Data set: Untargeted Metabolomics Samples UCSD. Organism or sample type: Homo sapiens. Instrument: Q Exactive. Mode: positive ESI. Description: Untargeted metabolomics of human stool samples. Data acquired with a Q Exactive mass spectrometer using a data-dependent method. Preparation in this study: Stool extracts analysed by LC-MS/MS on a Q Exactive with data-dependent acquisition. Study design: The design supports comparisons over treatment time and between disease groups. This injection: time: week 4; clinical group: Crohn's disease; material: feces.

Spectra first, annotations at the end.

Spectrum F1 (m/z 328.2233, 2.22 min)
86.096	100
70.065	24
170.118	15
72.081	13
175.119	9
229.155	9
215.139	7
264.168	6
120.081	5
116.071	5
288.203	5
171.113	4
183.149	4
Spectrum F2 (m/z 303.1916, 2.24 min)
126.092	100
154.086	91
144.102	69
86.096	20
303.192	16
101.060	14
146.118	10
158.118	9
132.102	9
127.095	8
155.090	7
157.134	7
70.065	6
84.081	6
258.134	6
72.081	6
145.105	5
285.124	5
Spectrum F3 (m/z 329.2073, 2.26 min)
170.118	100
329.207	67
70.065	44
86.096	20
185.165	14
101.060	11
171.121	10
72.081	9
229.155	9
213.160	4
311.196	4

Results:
F1 (328.2233): Likely formula C16H29N3O4 ([M+H]+, ion C16H30N3O4+).
Fragment ions: 70.065 = C4H8N+; 72.081 = C4H10N+; 86.096 = C5H12N+; 116.071 = C5H10NO2+; 120.081 = C8H10N+; 170.118 = C9H16NO2+ (loss of C7H14N2O2); 171.113 = C8H15N2O2+ (loss of C8H15NO2); 183.149 = C10H19N2O+ (loss of C6H11NO3); 215.139 = C10H19N2O3+ (loss of C6H11NO); 229.155 = C11H21N2O3+ (loss of C5H9NO)
F2 (303.1916): Tentative composition C14H27N2O5+.
Fragment ions: 70.065 = C4H8N+; 72.081 = C4H10N+; 84.081 = C5H10N+; 86.096 = C5H12N+; 101.060 = C5H9O2+; 126.092 = C7H12NO+ (loss of C7H15NO4); 132.102 = C6H14NO2+ (loss of C8H13NO3); 144.102 = C7H14NO2+ (loss of C7H13NO3); 146.118 = C7H16NO2+ (loss of C7H11NO3); 154.086 = C8H12NO2+ (loss of C6H15NO3); 157.134 = C8H17N2O+ (loss of C6H10O4); 158.118 = C8H16NO2+ (loss of C6H11NO3); 258.134 = C12H20NO5+ (loss of C2H7N); 303.192 = C14H27N2O5+ precursor
Candidates for C14H26N2O5 [M+H]+, with the chance of each: CC(=O)NCCCCC(C(=O)O)N(C)C(=O)OC(C)(C)C 10%; something else 90%
F3 (329.2073): Likely formula C16H28N2O5 ([M+H]+, ion C16H29N2O5+).
Fragment ions: 70.065 = C4H8N+; 72.081 = C4H10N+; 86.096 = C5H12N+; 101.060 = C5H9O2+; 170.118 = C9H16NO2+ (loss of C7H13NO3); 185.165 = C10H21N2O+ (loss of C6H8O4); 213.160 = C11H21N2O2+ (loss of C5H8O3); 229.155 = C11H21N2O3+ (loss of C5H8O2); 311.196 = C16H27N2O4+ (loss of H2O); 329.207 = C16H29N2O5+ precursor
